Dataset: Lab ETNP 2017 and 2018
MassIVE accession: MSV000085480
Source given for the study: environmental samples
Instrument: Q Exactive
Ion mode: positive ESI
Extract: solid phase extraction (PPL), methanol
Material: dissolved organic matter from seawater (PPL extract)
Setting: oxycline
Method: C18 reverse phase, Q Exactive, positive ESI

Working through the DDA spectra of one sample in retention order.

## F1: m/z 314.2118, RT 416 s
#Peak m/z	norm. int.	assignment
314.212	1000	C20H28NO2+ precursor
296.201	316	C20H26NO+ (H2O lost)
254.154	314	C17H20NO+ (C3H8O lost)
236.144	154	C17H18N+ (C3H10O2 lost)
212.143	99	C15H18N+
268.206	55	C19H26N+ (CH2O2 lost)
186.128	48	C13H16N+
272.165	47	C17H22NO2+ (C3H6 lost)
177.091	44	C11H13O2+
213.151	34	C15H19N+•
158.096	27	C11H12N+
198.127	26	C14H16N+
160.112	25	C11H14N+
184.112	25	C13H14N+
211.136	24
172.112	23	C12H14N+
185.120	22
278.190	22	C20H24N+ (2 H2O lost)
133.102	19	C10H13+
105.070	19	C8H9+
296.167	19
171.104	14
Annotation: Composition C20H28NO2+; not identified further.

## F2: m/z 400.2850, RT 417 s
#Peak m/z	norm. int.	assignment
400.285	1000	C25H38NO3+ precursor
186.128	272	C13H16N+
226.159	126	C16H20N+
160.112	42	C11H14N+
382.275	31	C25H36NO2+ (H2O lost)
215.167	25
184.112	25	C13H14N+
188.143	24	C13H18N+
212.143	23	C15H18N+
200.144	18	C14H18N+
214.159	13	C15H20N+
228.175	12	C16H22N+
359.148	12
158.097	11	C11H12N+
364.264	11
185.120	10
120.081	9
198.129	9
213.152	8
336.267	7
121.101	7
81.070	6
Annotation: Best ion formula, uncertain: C25H38NO3+.

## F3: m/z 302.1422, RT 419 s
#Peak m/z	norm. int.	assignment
177.127	1000	C12H17O+
126.022	959	C2H8NO3S+
135.117	727	C10H15+
93.070	632	C7H9+
302.144	373	C14H24NO4S+ precursor
149.133	329	C11H17+
107.086	301	C8H11+
159.117	247	C12H15+
79.054	218	C6H7+
133.101	198	C10H13+
81.070	145	C6H9+
135.081	132
91.054	106
95.086	105	C7H11+
131.086	86	C10H11+
121.101	79	C9H13+
121.065	73	C8H9O+
117.070	72	C9H9+
105.070	62	C8H9+
111.081	57
192.074	43
95.049	34
Annotation: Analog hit: FA 18:3 amide of taurine | [M+H]+ | delta -84.0939 | -C6H12. Formula C14H23NO4S, [M+H]+. The scaffold is a hypothesis.

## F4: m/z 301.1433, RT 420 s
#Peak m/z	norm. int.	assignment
301.145	1000	C18H21O4+ precursor
111.080	741	C7H11O+
191.070	589	C11H11O3+
187.076	418	C12H11O2+
217.086	303	C13H13O3+ (C5H8O lost)
227.071	222	C14H11O3+ (C4H10O lost)
241.122	198	C16H17O2+ (C2H4O2 lost)
199.076	177	C13H11O2+
283.133	165	C18H19O3+ (H2O lost)
157.065	156	C11H9O+
255.139	95	C17H19O2+ (CH2O2 lost)
173.060	95	C11H9O2+
213.093	77
155.086	76	C12H11+
223.112	65	C16H15O+ (C2H6O3 lost)
169.102	61	C13H13+
157.102	61	C12H13+
145.102	59	C11H13+
201.093	57
131.085	54	C10H11+
205.086	51	C12H13O3+ (C6H8O lost)
195.118	46
Annotation: Composition C18H21O4+; not identified further.

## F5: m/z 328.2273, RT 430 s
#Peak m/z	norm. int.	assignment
328.227	1000	C21H30NO2+ precursor
310.216	409	C21H28NO+ (H2O lost)
268.170	127	C18H22NO+ (C3H8O lost)
250.159	102	C18H20N+ (C3H10O2 lost)
186.128	97	C13H16N+
226.159	79	C16H20N+
212.143	58	C15H18N+
282.221	49	C20H28N+ (CH2O2 lost)
225.151	48	C16H19N+•
185.120	38
158.097	33	C11H12N+
286.181	30	C18H24NO2+ (C3H6 lost)
292.206	28	C21H26N+ (2 H2O lost)
227.166	28
172.112	26	C12H14N+
160.112	24	C11H14N+
200.144	19	C14H18N+
198.128	19	C14H16N+
214.159	17	C15H20N+
268.199	15
211.135	14
228.175	14
Annotation: Likely formula C21H29NO2 ([M+H]+, ion C21H30NO2+).

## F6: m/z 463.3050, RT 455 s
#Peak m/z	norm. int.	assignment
95.086	1000	C7H11+
81.070	844	C6H9+
445.295	829	C27H41O5+ (H2O lost)
107.086	544	C8H11+
107.049	516	C7H7O+
119.086	484	C9H11+
109.101	482	C8H13+
133.101	406	C10H13+
153.054	396	C8H9O3+
105.070	364	C8H9+
109.065	358	C7H9O+
147.117	348	C11H15+
201.164	346	C15H21+
159.117	343	C12H15+
427.285	336	C27H39O4+ (2 H2O lost)
145.101	331	C11H13+
93.070	321	C7H9+
135.081	313	C9H11O+
121.101	307	C9H13+
149.096	306	C10H13O+
143.071	277	C7H11O3+
111.080	265	C7H11O+
Annotation: Composition C27H43O6+; not identified further.

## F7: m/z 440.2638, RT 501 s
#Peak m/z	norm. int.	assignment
440.265	1000	C23H38NO7+ precursor
422.253	666	C23H36NO6+ (H2O lost)
362.233	307	C21H32NO4+ (C2H6O3 lost)
404.243	265	C23H34NO5+ (2 H2O lost)
95.086	76	C7H11+
252.124	63	C13H18NO4+
386.234	63	C23H32NO4+ (3 H2O lost)
278.140	62	C15H20NO4+
82.065	51	C5H8N+
378.264	49	C22H36NO4+ (CH2O3 lost)
93.070	47	C7H9+
206.155	45	C13H20NO+
376.250	44
159.117	43	C12H15+
405.231	42
252.160	41	C14H22NO3+
137.096	39	C9H13O+
121.102	38	C9H13+
107.085	38	C8H11+
250.145	36
387.219	35
399.178	34
Annotation: Best ion formula, uncertain: C23H38NO7+. Another ion of the same compound would help confirm this.

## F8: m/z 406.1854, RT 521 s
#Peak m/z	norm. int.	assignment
84.081	1000	C5H10N+
257.154	485	C17H21O2+
216.087	411	C9H14NO5+
239.143	405	C17H19O+
388.174	166	C21H26NO6+ (H2O lost)
406.179	140
173.096	134	C12H13O+
161.096	126	C11H13O+
371.183	116
389.195	112
189.127	104	C13H17O+
189.091	98	C12H13O2+
170.081	98	C8H12NO3+
360.180	83	C20H26NO5+ (CH2O2 lost)
197.096	74	C14H13O+
283.134	74	C18H19O3+
256.170	68	C17H22NO+
199.111	61	C14H15O+
343.189	61
135.080	58	C9H11O+
85.065	58	C5H9O+
159.080	52	C11H11O+
Annotation: Likely formula C21H27NO7 ([M+H]+, ion C21H28NO7+).

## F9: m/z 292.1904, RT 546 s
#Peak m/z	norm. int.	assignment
292.191	1000	C17H26NO3+ precursor
246.185	906	C16H24NO+ (CH2O2 lost)
154.050	122	C7H8NO3+
108.044	62	C6H6NO+
274.181	13
136.040	12
95.085	10
Annotation: Likely formula C17H25NO3 ([M+H]+, ion C17H26NO3+).

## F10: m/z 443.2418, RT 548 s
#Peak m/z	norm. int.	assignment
443.245	1000	C26H35O6+ precursor
425.231	236	C26H33O5+ (H2O lost)
95.086	226	C7H11+
107.086	226	C8H11+
109.101	221	C8H13+
171.117	191	C13H15+
121.101	188	C9H13+
183.117	165	C14H15+
81.070	163	C6H9+
145.101	162	C11H13+
105.070	159	C8H9+
135.116	156	C10H15+
119.086	155	C9H11+
159.117	153	C12H15+
143.085	150	C11H11+
109.065	148	C7H9O+
91.054	148	C7H7+
157.101	145	C12H13+
399.212	141
407.221	139	C26H31O4+ (2 H2O lost)
135.080	134	C9H11O+
223.148	134	C17H19+
Annotation: Composition C26H35O6+; not identified further.

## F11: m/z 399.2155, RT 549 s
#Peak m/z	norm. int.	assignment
399.217	1000	C24H31O5+ precursor
133.028	275	C8H5O2+
381.207	219	C24H29O4+ (H2O lost)
95.086	136	C7H11+
353.212	135	C23H29O3+ (CH2O2 lost)
81.070	116	C6H9+
133.101	97	C10H13+
107.085	94	C8H11+
381.164	93
157.102	89	C12H13+
109.101	88	C8H13+
121.101	86	C9H13+
105.070	86	C8H9+
185.132	79	C14H17+
173.095	78	C12H13O+
159.080	78	C11H11O+
335.200	77	C23H27O2+ (CH2O2 + H2O lost)
175.112	76	C12H15O+
197.133	74	C15H17+
109.065	70	C7H9O+
169.101	68	C13H13+
209.096	68	C15H13O+
Annotation: Best ion formula, uncertain: C24H31O5+.

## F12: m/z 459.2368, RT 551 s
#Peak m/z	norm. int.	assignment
459.239	1000	C26H35O7+ precursor
95.086	242	C7H11+
107.086	176	C8H11+
133.101	169	C10H13+
157.101	168	C12H13+
121.101	165	C9H13+
93.070	150	C7H9+
163.112	133	C11H15O+
123.080	131	C8H11O+
183.116	131	C14H15+
173.096	131	C12H13O+
95.049	130	C6H7O+
147.117	130	C11H15+
119.086	129	C9H11+
441.223	129
109.101	128	C8H13+
145.101	122	C11H13+
123.117	121	C9H15+
227.107	121	C15H15O2+
171.117	119	C13H15+
135.117	115	C10H15+
105.070	115	C8H9+
Annotation: Composition C26H35O7+; not identified further.

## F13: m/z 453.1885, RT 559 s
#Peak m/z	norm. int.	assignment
453.188	1000	C24H30NaO7+ precursor
193.047	277	C8H10NaO4+
119.086	71	C9H11+
133.102	65	C10H13+
107.086	64	C8H11+
95.085	62	C7H11+
109.101	62	C8H13+
157.101	62	C12H13+
123.081	56	C8H11O+
409.238	53
159.117	52	C12H15+
131.085	52	C10H11+
435.173	51
173.132	49	C13H17+
93.070	47	C7H9+
173.096	46	C12H13O+
145.101	45	C11H13+
105.070	45	C8H9+
123.117	44	C9H15+
161.096	43	C11H13O+
97.065	43	C6H9O+
185.133	42	C14H17+
Annotation: Likely formula C24H30O7 ([M+Na]+, ion C24H30NaO7+).

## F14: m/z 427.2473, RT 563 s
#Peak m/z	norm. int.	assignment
427.250	1000	C26H35O5+ precursor
391.226	405	C26H31O3+ (2 H2O lost)
409.240	386
107.086	281	C8H11+
367.226	262	C24H31O3+ (C2H4O2 lost)
95.086	256	C7H11+
109.101	238	C8H13+
81.070	224	C6H9+
133.101	221	C10H13+
145.101	217	C11H13+
93.070	211	C7H9+
159.117	187	C12H15+
363.233	185	C25H31O2+ (CH2O2 + H2O lost)
121.101	181	C9H13+
123.080	178	C8H11O+
171.116	163	C13H15+
119.086	161	C9H11+
183.118	161	C14H15+
185.132	160	C14H17+
381.244	156
105.070	154	C8H9+
109.065	153	C7H9O+
Annotation: Composition C26H35O5+; not identified further.
Ranked candidates for C26H34O5 [M+H]+: Dihydro-7-desacetyldeoxygedunin, CC1(C)C(=O)CCC2(C)C1CC(O)C1(C)C3=CC(=O)OC(c4ccoc4)C3(C)CCC21, p=0.15; other, p=0.85

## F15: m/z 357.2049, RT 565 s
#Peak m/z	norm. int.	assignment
357.204	1000	C22H29O4+ precursor
339.195	285	C22H27O3+ (H2O lost)
293.190	72	C21H25O+ (CH2O2 + H2O lost)
311.201	69	C21H27O2+ (CH2O2 lost)
119.086	60	C9H11+
147.080	52	C10H11O+
297.185	48	C20H25O2+ (C2H4O2 lost)
157.101	48	C12H13+
321.185	47	C22H25O2+ (2 H2O lost)
311.165	47	C20H23O3+ (C2H6O lost)
121.101	42	C9H13+
107.085	40	C8H11+
159.117	37	C12H15+
81.070	37	C6H9+
171.117	37	C13H15+
93.070	36	C7H9+
211.148	35	C16H19+
283.170	35	C19H23O2+ (C3H6O2 lost)
255.138	34	C17H19O2+
105.070	33	C8H9+
135.080	32	C9H11O+
169.101	32	C13H13+
Annotation: Composition C22H29O4+; not identified further.

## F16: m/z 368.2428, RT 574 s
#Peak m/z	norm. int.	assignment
333.206	1000	C20H29O4+ (H2O + NH3 lost)
315.196	669	C20H27O3+ (2 H2O + NH3 lost)
287.200	407	C19H27O2+ (CH7NO3 lost)
173.132	326	C13H17+
351.217	311	C20H31O5+ (NH3 lost)
269.190	149	C19H25O+ (CH9NO4 lost)
107.086	148	C8H11+
327.156	123
161.132	115	C12H17+
271.206	106	C19H27O+ (CH7NO4 lost)
241.195	89	C18H25+
119.086	84	C9H11+
175.148	72	C13H19+
95.085	66	C7H11+
109.101	61	C8H13+
305.209	60
231.138	47
185.133	46	C14H17+
123.117	45	C9H15+
121.101	45	C9H13+
163.148	44	C12H19+
159.117	44	C12H15+
Annotation: Likely formula C20H30O5 ([M+NH4]+, ion C20H34NO5+).

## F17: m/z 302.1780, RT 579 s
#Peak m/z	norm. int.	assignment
169.105	1000	C10H17S+
215.110	804	C11H19O2S+ (C4H9NO lost)
232.137	343	C11H22NO2S+ (C4H6O lost)
186.131	224	C10H20NS+
256.173	123	C14H26NOS+ (CH2O2 lost)
135.117	101	C10H15+
127.058	100	C7H11S+
157.105	76	C9H17S+
113.042	64	C6H9S+
93.070	45	C7H9+
302.179	43	C15H28NO3S+ precursor
181.122	40
88.076	36
107.085	31
95.086	28
187.115	27
99.026	25
81.070	23
284.170	21
115.058	16
197.099	15
139.076	15
Annotation: Likely formula C15H27NO3S ([M+H]+, ion C15H28NO3S+). Likely class: Carboxylic acids and derivatives.

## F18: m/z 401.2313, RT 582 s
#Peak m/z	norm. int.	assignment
401.231	1000	C24H33O5+ precursor
383.222	180	C24H31O4+ (H2O lost)
107.086	120	C8H11+
337.216	102	C23H29O2+ (CH2O2 + H2O lost)
119.085	100	C9H11+
95.086	99	C7H11+
133.101	95	C10H13+
159.117	93	C12H15+
323.201	91	C22H27O2+ (C2H6O3 lost)
131.086	88	C10H11+
369.168	88
145.101	86	C11H13+
157.101	86	C12H13+
365.210	86	C24H29O3+ (2 H2O lost)
355.227	83	C23H31O3+ (CH2O2 lost)
121.101	81	C9H13+
105.070	77	C8H9+
341.211	76	C22H29O3+ (C2H4O2 lost)
309.186	76	C21H25O2+ (C3H8O3 lost)
173.133	74	C13H17+
171.117	74	C13H15+
109.101	72	C8H13+
Annotation: Composition C24H33O5+; not identified further.

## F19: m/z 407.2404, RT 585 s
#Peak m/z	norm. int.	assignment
407.241	1000	C21H36NaO6+ precursor
389.230	663	C21H34NaO5+ (H2O lost)
263.125	264	C13H20NaO4+
371.220	114
167.105	63	C8H16NaO2+
303.159	62
137.021	32	C5H6NaO3+
95.086	29	C7H11+
109.101	28	C8H13+
107.086	28	C8H11+
145.102	27	C11H13+
119.086	24
133.101	23
81.070	22
173.133	22
111.081	22
149.096	20
223.149	19
199.114	18
183.117	18
189.091	18
339.197	18
Annotation: Likely formula C21H36O6 ([M+Na]+, ion C21H36NaO6+).

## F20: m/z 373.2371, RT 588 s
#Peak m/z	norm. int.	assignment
327.232	1000	C22H31O2+ (CH2O2 lost)
355.228	994
119.085	976	C9H11+
373.238	969	C23H33O4+ precursor
355.189	866
121.101	847	C9H13+
95.086	831	C7H11+
107.085	794	C8H11+
159.117	665	C12H15+
93.070	662	C7H9+
109.101	643	C8H13+
327.195	586	C21H27O3+ (C2H6O lost)
147.117	566	C11H15+
337.216	557	C23H29O2+ (2 H2O lost)
309.184	533	C21H25O2+ (C2H8O2 lost)
123.080	526	C8H11O+
81.070	515	C6H9+
133.101	500	C10H13+
355.070	479
131.085	463	C10H11+
171.117	463	C13H15+
157.101	433	C12H13+
Annotation: Composition C23H33O4+; not identified further.
